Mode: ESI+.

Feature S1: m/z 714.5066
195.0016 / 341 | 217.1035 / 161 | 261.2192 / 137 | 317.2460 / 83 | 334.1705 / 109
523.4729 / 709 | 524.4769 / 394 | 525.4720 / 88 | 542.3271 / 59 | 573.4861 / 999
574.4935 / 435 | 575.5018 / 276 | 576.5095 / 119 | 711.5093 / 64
Level 3: PE 34:3 | C39H72NO8P | [M+H]+. Only the total of carbons and double bonds is known. RT = 540 s.
Annotated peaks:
  m/z 317.2460 C21H33O2+
  m/z 523.4729 C33H63O4+
  m/z 573.4861 C37H65O4+
  m/z 574.4935 C33H69NO4P+
  m/z 575.5018 C37H67O4+

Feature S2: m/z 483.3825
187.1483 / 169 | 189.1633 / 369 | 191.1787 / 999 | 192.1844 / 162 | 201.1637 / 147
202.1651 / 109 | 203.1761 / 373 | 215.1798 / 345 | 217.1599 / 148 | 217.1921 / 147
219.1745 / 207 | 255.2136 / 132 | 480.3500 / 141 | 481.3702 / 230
Composition C32H51O3+; not identified further. Class: Prenol lipids. RT = 547 s.
Annotated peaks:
  m/z 187.1483 C14H19+
  m/z 189.1633 C14H21+
  m/z 191.1787 C14H23+
  m/z 201.1637 C15H21+
  m/z 215.1798 C16H23+
  m/z 219.1745 C15H23O+

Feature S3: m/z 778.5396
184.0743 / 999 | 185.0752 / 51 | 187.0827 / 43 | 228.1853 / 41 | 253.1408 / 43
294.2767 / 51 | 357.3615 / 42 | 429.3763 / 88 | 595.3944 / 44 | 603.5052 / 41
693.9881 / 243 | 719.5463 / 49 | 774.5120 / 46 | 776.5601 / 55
PC 36:6, C44H76NO8P, [M+H]+; phosphatidylcholine by its class-specific fragments. RT = 563 s

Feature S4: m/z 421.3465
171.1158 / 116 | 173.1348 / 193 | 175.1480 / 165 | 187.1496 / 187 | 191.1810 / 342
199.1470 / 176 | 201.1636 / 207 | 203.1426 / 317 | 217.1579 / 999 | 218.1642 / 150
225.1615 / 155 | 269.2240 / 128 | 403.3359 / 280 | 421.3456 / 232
Composition C30H45O+; not identified further. RT = 570 s.
Annotated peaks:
  m/z 171.1158 C13H15+
  m/z 175.1480 C13H19+
  m/z 199.1470 C15H19+
  m/z 201.1636 C15H21+
  m/z 203.1426 C14H19O+
  m/z 217.1579 C15H21O+
  m/z 403.3359 C30H43+
  m/z 421.3456 C30H45O+ (precursor)

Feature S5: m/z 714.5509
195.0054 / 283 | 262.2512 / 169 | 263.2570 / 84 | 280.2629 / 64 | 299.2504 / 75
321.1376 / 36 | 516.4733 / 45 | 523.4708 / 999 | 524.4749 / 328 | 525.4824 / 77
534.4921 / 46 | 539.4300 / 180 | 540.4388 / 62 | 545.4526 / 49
Composition C40H76NO9+; not identified further. Class: Sphingolipids. RT = 574 s.
Annotated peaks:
  m/z 280.2629 C18H34NO+
  m/z 523.4708 C33H63O4+
  m/z 539.4300 C32H59O6+

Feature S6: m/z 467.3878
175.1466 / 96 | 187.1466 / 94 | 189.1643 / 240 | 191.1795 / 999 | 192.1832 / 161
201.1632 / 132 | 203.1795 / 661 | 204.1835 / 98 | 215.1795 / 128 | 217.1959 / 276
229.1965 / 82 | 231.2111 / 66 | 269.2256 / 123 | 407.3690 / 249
Composition C32H51O2+; not identified further. Class: Prenol lipids. RT = 578 s.
Annotated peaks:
  m/z 189.1643 C14H21+
  m/z 191.1795 C14H23+
  m/z 201.1632 C15H21+
  m/z 203.1795 C15H23+
  m/z 215.1795 C16H23+
  m/z 217.1959 C16H25+
  m/z 231.2111 C17H27+
  m/z 269.2256 C20H29+

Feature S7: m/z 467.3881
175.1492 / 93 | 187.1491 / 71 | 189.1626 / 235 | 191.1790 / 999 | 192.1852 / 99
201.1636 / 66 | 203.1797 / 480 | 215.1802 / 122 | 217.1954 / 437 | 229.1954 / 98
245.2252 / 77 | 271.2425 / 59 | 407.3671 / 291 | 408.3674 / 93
Composition C32H51O2+; not identified further. Class: Prenol lipids. RT = 579 s.
Annotated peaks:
  m/z 191.1790 C14H23+
  m/z 201.1636 C15H21+
  m/z 203.1797 C15H23+
  m/z 215.1802 C16H23+
  m/z 217.1954 C16H25+
  m/z 229.1954 C17H25+
  m/z 245.2252 C18H29+
  m/z 271.2425 C20H31+
  m/z 407.3671 C30H47+

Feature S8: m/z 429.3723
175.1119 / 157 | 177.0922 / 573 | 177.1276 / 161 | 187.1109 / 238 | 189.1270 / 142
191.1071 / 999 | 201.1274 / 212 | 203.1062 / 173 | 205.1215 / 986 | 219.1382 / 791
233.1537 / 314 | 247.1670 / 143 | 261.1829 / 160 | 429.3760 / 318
Composition C29H49O2+; not identified further. RT = 602 s.
Annotated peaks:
  m/z 175.1119 C12H15O+
  m/z 177.1276 C12H17O+
  m/z 187.1109 C13H15O+
  m/z 189.1270 C13H17O+
  m/z 191.1071 C12H15O2+
  m/z 201.1274 C14H17O+
  m/z 203.1062 C13H15O2+
  m/z 205.1215 C13H17O2+
  m/z 219.1382 C14H19O2+
  m/z 233.1537 C15H21O2+
  m/z 429.3760 C29H49O2+ (precursor)

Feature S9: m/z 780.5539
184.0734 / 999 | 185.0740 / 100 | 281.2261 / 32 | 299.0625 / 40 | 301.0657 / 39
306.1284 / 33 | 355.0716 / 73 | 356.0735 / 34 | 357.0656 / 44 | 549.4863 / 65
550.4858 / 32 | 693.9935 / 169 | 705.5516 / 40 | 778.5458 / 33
phosphatidylcholine; PC 36:5; C44H78NO8P; [M+H]+. RT = 604 s.
Annotated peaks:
  m/z 184.0734 C5H15NO4P+
  m/z 549.4863 C35H65O4+

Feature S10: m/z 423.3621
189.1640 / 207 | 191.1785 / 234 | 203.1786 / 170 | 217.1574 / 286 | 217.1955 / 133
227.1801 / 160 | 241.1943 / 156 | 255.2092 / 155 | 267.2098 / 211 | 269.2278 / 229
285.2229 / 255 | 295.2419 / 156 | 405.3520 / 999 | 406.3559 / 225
Best ion formula, uncertain: C30H47O+. RT = 609 s.
Annotated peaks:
  m/z 189.1640 C14H21+
  m/z 191.1785 C14H23+
  m/z 203.1786 C15H23+
  m/z 217.1955 C16H25+
  m/z 227.1801 C17H23+
  m/z 241.1943 C18H25+
  m/z 267.2098 C20H27+
  m/z 295.2419 C22H31+
  m/z 405.3520 C30H45+

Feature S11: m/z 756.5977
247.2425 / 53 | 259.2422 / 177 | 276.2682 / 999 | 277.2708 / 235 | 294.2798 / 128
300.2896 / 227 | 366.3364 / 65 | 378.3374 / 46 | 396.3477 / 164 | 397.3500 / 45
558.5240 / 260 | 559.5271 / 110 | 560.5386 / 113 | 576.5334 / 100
Likely formula C43H81NO9 ([M+H]+, ion C43H82NO9+). Class: Sphingolipids. RT = 613 s.
Annotated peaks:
  m/z 247.2425 C18H31+
  m/z 259.2422 C19H31+
  m/z 276.2682 C19H34N+
  m/z 294.2798 C19H36NO+
  m/z 300.2896 C18H38NO2+
  m/z 366.3364 C23H44NO2+
  m/z 378.3374 C24H44NO2+
  m/z 396.3477 C24H46NO3+
  m/z 558.5240 C37H68NO2+
  m/z 560.5386 C37H70NO2+
  m/z 576.5334 C37H70NO3+

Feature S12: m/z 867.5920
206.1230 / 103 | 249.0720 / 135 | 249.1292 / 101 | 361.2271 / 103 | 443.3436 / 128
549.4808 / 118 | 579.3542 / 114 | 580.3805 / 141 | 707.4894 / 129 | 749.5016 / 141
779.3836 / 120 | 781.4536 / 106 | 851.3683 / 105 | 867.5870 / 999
Unassigned. RT = 678 s

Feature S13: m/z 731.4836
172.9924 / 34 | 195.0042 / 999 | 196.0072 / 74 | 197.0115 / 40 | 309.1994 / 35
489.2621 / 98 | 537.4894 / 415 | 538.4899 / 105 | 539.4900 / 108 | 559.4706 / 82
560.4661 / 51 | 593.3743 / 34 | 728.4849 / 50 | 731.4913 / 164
Likely formula C37H73O10P ([M+Na]+, ion C37H73NaO10P+). Class: Glycerophospholipids. RT = 725 s.
Annotated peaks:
  m/z 537.4894 C34H65O4+
  m/z 731.4913 C37H73NaO10P+ (precursor)

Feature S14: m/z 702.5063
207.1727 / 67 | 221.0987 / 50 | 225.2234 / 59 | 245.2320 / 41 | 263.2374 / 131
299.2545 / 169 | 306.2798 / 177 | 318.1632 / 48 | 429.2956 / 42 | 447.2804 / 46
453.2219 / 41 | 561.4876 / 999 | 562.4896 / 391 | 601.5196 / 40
phosphatidylethanolamine; PE 33:2; C38H72NO8P; [M+H]+. Only the total of carbons and double bonds is known. RT = 727 s.
Annotated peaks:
  m/z 263.2374 C18H31O+
  m/z 306.2798 C20H36NO+
  m/z 429.2956 C20H46O7P+
  m/z 561.4876 C36H65O4+

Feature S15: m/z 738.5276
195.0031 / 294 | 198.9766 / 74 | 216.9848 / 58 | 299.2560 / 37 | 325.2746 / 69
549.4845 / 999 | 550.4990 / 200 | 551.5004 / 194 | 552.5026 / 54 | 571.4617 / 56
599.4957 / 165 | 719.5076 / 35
PG 32:1, C38H73O10P, [M+NH4]+; phosphatidylglycerol (or its isomer BMP) by its class-specific fragments. Sum composition; the individual chains are not resolved. RT = 728 s.
Annotated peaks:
  m/z 325.2746 C20H37O3+
  m/z 551.5004 C35H67O4+

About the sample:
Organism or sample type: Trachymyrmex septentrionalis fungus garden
Mass spectrometer: maXis
Study design: Fungus garden samples from the ant Trachymyrmex septentrionalis were collected at several sites and extracted for untargeted LC-MS/MS. The data serve as a test set for the Network Annotation Propagation tool, with no experimental comparison.
Method: C18 reversed phase, ESI, maXis Q-TOF
Extract: dichloromethane/methanol
Material: fungus garden
Project: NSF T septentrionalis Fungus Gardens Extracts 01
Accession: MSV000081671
